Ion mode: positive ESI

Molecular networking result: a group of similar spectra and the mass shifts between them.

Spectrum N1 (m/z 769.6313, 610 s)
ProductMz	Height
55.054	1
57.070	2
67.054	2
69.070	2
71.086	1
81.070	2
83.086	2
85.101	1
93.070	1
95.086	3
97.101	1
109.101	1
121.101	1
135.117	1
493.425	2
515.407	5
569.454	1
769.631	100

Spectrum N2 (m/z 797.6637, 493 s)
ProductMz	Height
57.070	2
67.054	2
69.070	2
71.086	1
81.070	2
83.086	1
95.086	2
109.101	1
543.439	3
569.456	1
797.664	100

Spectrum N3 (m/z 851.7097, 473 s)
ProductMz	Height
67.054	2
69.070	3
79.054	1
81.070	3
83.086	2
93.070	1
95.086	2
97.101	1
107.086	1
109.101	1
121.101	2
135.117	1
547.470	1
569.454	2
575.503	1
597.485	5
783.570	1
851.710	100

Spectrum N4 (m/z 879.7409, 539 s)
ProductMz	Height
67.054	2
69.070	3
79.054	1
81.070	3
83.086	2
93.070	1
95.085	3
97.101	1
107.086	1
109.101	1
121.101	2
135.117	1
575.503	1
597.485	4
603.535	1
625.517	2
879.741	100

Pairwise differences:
N4 = N3 +C2H4 (28.031)
N3 = N1 +C6H10 (82.078)
N2 = N1 +C2H4 (28.032)

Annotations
N3: C53H96NaO6+; most likely C53H96O6 as [M+Na]+. No structure assigned. Confidence 0.98.
N4: C55H100NaO6+; most likely C55H100O6 as [M+Na]+. No structure assigned. Confidence 0.98.
N1: Best ion formula, uncertain: C47H86NaO6+.
N2: C49H90NaO6+; most likely C49H90O6 as [M+Na]+. No structure assigned. Likely class: Glycerolipids.
